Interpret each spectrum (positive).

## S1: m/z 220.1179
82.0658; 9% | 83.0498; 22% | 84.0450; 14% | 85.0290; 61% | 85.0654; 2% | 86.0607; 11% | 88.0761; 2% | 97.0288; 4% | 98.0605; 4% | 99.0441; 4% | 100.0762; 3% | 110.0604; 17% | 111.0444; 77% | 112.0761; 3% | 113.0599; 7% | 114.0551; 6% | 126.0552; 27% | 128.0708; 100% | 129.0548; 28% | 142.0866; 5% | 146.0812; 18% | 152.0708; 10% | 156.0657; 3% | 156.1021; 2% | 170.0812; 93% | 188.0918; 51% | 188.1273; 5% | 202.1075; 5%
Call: Likely formula C9H17NO5 ([M+H]+, ion C9H18NO5+). Likely class: Organooxygen compounds. RT 1.0 min.
Peak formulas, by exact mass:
  82.0658 C5H8N+
  83.0498 C5H7O+
  84.0450 C4H6NO+
  85.0290 C4H5O2+
  86.0607 C4H8NO+
  99.0441 C5H7O2+
  110.0604 C6H8NO+
  111.0444 C6H7O2+
  113.0599 C6H9O2+
  114.0551 C5H8NO2+
  126.0552 C6H8NO2+ (loss of C3H10O3)
  128.0708 C6H10NO2+ (loss of C3H8O3)
  129.0548 C6H9O3+ (loss of C3H9NO2)
  142.0866 C7H12NO2+ (loss of C2H6O3)
  146.0812 C6H12NO3+ (loss of C3H6O2)
  152.0708 C8H10NO2+ (loss of CH8O3)
  170.0812 C8H12NO3+ (loss of CH6O2)
  188.0918 C8H14NO4+ (loss of CH4O)
  202.1075 C9H16NO4+ (loss of H2O)

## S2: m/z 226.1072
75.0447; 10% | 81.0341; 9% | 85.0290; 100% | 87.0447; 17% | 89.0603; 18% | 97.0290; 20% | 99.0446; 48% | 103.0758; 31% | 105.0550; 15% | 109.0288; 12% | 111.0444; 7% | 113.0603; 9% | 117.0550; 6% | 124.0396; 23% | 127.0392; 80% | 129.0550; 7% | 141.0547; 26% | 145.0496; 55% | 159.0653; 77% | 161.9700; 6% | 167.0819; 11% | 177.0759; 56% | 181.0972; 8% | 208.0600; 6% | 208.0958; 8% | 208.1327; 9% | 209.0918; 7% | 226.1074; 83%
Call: Best formula C11H15NO4 as [M+H]+; not identified further. RT 1.0 min.
Peak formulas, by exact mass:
  75.0447 C3H7O2+
  81.0341 C5H5O+
  85.0290 C4H5O2+
  87.0447 C4H7O2+
  89.0603 C4H9O2+
  97.0290 C5H5O2+
  99.0446 C5H7O2+
  103.0758 C5H11O2+
  105.0550 C4H9O3+
  109.0288 C6H5O2+
  111.0444 C6H7O2+
  113.0603 C6H9O2+
  117.0550 C5H9O3+
  124.0396 C6H6NO2+
  127.0392 C6H7O3+ (loss of C5H9NO)
  129.0550 C6H9O3+ (loss of C5H7NO)
  141.0547 C7H9O3+ (loss of C4H7NO)
  145.0496 C6H9O4+ (loss of C5H7N)
  159.0653 C7H11O4+ (loss of C4H5N)
  226.1074 precursor

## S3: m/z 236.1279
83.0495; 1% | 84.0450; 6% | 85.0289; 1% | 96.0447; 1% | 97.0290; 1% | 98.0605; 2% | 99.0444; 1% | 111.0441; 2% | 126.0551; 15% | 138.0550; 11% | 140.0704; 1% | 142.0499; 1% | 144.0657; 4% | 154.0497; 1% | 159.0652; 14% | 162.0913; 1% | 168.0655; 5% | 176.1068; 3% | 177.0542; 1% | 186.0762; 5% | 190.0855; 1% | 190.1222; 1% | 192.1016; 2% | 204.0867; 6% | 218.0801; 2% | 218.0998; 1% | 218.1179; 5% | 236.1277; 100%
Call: Composition C13H18NO3+; not identified further. RT 1.0 min.
Peak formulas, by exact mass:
  83.0495 C5H7O+
  84.0450 C4H6NO+
  85.0289 C4H5O2+
  96.0447 C5H6NO+
  97.0290 C5H5O2+
  98.0605 C5H8NO+
  99.0444 C5H7O2+
  111.0441 C6H7O2+
  126.0551 C6H8NO2+
  138.0550 C7H8NO2+ (loss of C6H10O)
  140.0704 C7H10NO2+ (loss of C6H8O)
  142.0499 C6H8NO3+ (loss of C7H10)
  144.0657 C6H10NO3+ (loss of C7H8)
  154.0497 C7H8NO3+ (loss of C6H10)
  162.0913 C10H12NO+ (loss of C3H6O2)
  168.0655 C8H10NO3+ (loss of C5H8)
  176.1068 C11H14NO+ (loss of C2H4O2)
  177.0542 C10H9O3+ (loss of C3H9N)
  190.0855 C11H12NO2+ (loss of C2H6O)
  190.1222 C12H16NO+ (loss of CH2O2)
  192.1016 C11H14NO2+ (loss of C2H4O)
  218.1179 C13H16NO2+ (loss of H2O)
  236.1277 precursor

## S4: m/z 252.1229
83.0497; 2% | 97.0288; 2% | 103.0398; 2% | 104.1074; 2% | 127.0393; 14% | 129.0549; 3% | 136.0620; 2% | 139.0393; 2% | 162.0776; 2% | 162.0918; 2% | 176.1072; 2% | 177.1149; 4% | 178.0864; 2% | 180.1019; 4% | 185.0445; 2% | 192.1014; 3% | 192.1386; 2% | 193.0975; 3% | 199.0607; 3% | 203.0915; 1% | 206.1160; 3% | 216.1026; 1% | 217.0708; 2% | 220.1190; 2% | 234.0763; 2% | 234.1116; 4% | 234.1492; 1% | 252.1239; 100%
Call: Composition C13H18NO4+; not identified further. RT 1.0 min.
Peak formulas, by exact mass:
  83.0497 C5H7O+
  97.0288 C5H5O2+
  103.0398 C4H7O3+
  104.1074 C5H14NO+
  127.0393 C6H7O3+
  129.0549 C6H9O3+
  139.0393 C7H7O3+
  162.0918 C10H12NO+ (loss of C3H6O3)
  176.1072 C11H14NO+ (loss of C2H4O3)
  177.1149 C11H15NO+•
  178.0864 C10H12NO2+ (loss of C3H6O2)
  180.1019 C10H14NO2+ (loss of C3H4O2)
  192.1014 C11H14NO2+ (loss of C2H4O2)
  216.1026 C13H14NO2+ (loss of 2 H2O)
  252.1239 precursor

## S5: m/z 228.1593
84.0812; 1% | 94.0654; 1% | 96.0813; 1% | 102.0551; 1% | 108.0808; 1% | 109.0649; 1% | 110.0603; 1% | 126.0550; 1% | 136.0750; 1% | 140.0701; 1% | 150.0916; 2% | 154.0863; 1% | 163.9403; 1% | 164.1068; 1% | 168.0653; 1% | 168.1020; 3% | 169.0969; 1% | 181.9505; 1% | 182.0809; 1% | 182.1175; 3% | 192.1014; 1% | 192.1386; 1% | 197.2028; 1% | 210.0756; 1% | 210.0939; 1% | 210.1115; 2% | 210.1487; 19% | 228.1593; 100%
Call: Composition C12H22NO3+; not identified further. RT 1.0 min.
Peak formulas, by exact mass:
  84.0812 C5H10N+
  96.0813 C6H10N+
  108.0808 C7H10N+
  109.0649 C7H9O+
  150.0916 C9H12NO+ (loss of C3H10O2)
  154.0863 C8H12NO2+ (loss of C4H10O)
  164.1068 C10H14NO+ (loss of C2H8O2)
  168.1020 C9H14NO2+ (loss of C3H8O)
  182.1175 C10H16NO2+ (loss of C2H6O)
  192.1386 C12H18NO+ (loss of 2 H2O)
  210.1487 C12H20NO2+ (loss of H2O)
  228.1593 precursor

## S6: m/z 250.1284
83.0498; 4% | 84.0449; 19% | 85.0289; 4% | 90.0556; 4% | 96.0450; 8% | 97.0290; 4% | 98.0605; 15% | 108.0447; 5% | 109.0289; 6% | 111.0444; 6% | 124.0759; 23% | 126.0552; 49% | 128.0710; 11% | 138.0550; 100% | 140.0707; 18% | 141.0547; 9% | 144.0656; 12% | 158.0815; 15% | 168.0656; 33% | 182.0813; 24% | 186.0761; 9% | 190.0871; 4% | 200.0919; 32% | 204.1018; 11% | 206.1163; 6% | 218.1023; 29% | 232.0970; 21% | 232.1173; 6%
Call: Likely formula C10H19NO6 ([M+H]+, ion C10H20NO6+). Likely class: Organooxygen compounds. RT 1.1 min.
Peak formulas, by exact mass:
  84.0449 C4H6NO+
  90.0556 C3H8NO2+
  96.0450 C5H6NO+
  98.0605 C5H8NO+
  108.0447 C6H6NO+
  109.0289 C6H5O2+
  111.0444 C6H7O2+
  124.0759 C7H10NO+
  126.0552 C6H8NO2+
  128.0710 C6H10NO2+
  138.0550 C7H8NO2+
  140.0707 C7H10NO2+
  141.0547 C7H9O3+
  144.0656 C6H10NO3+
  158.0815 C7H12NO3+ (loss of C3H8O3)
  168.0656 C8H10NO3+ (loss of C2H10O3)
  182.0813 C9H12NO3+ (loss of CH8O3)
  186.0761 C8H12NO4+ (loss of C2H8O2)
  200.0919 C9H14NO4+ (loss of CH6O2)
  218.1023 C9H16NO5+ (loss of CH4O)
  232.1173 C10H18NO5+ (loss of H2O)

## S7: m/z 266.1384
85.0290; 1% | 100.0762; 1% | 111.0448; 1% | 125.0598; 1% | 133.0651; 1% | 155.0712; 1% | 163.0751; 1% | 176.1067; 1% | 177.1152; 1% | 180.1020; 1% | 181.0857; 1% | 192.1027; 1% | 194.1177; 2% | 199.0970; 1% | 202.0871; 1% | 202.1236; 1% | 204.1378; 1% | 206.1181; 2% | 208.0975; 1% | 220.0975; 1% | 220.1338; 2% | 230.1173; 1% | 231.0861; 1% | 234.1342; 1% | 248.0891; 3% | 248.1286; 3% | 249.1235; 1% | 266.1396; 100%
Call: Composition C14H20NO4+; not identified further. RT 1.1 min.
Peak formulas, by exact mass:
  85.0290 C4H5O2+
  100.0762 C5H10NO+
  111.0448 C6H7O2+
  125.0598 C7H9O2+
  133.0651 C9H9O+
  155.0712 C8H11O3+
  163.0751 C10H11O2+
  176.1067 C11H14NO+ (loss of C3H6O3)
  177.1152 C11H15NO+•
  180.1020 C10H14NO2+ (loss of C4H6O2)
  181.0857 C10H13O3+ (loss of C4H7NO)
  192.1027 C11H14NO2+ (loss of C3H6O2)
  194.1177 C11H16NO2+ (loss of C3H4O2)
  199.0970 C10H15O4+ (loss of C4H5N)
  202.0871 C12H12NO2+ (loss of C2H8O2)
  202.1236 C13H16NO+ (loss of CH2O2 + H2O)
  204.1378 C13H18NO+ (loss of CH2O3)
  206.1181 C12H16NO2+ (loss of C2H4O2)
  208.0975 C11H14NO3+ (loss of C3H6O)
  220.0975 C12H14NO3+ (loss of C2H6O)
  220.1338 C13H18NO2+ (loss of CH2O2)
  230.1173 C14H16NO2+ (loss of 2 H2O)
  248.1286 C14H18NO3+ (loss of H2O)
  266.1396 precursor

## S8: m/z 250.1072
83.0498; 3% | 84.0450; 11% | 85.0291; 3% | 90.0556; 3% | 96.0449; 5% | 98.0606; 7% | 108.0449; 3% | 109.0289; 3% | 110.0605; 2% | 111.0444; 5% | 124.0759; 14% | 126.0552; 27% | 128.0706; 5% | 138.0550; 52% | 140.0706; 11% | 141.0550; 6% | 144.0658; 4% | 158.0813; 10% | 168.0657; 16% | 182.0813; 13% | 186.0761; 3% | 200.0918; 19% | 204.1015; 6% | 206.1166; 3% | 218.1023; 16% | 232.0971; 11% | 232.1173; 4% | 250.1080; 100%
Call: Composition C13H16NO4+; not identified further. RT 1.1 min.
Peak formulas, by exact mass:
  83.0498 C5H7O+
  84.0450 C4H6NO+
  85.0291 C4H5O2+
  90.0556 C3H8NO2+
  96.0449 C5H6NO+
  98.0606 C5H8NO+
  108.0449 C6H6NO+
  109.0289 C6H5O2+
  110.0605 C6H8NO+
  111.0444 C6H7O2+
  124.0759 C7H10NO+
  126.0552 C6H8NO2+
  128.0706 C6H10NO2+
  138.0550 C7H8NO2+
  140.0706 C7H10NO2+
  141.0550 C7H9O3+
  144.0658 C6H10NO3+
  158.0813 C7H12NO3+ (loss of C6H4O)
  168.0657 C8H10NO3+ (loss of C5H6O)
  182.0813 C9H12NO3+ (loss of C4H4O)
  186.0761 C8H12NO4+ (loss of C5H4)
  200.0918 C9H14NO4+ (loss of C4H2)
  204.1015 C12H14NO2+ (loss of CH2O2)
  232.0971 C13H14NO3+ (loss of H2O)
  250.1080 precursor

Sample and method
Source given for the study: environmental samples
Instrument: Q Exactive
Preparation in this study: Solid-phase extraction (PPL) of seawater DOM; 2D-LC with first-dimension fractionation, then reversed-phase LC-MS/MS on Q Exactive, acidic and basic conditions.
Setting: surface seawater, pier
Method: acidic mobile phase
Material: seawater dissolved organic matter
Project: 2D-DOM I
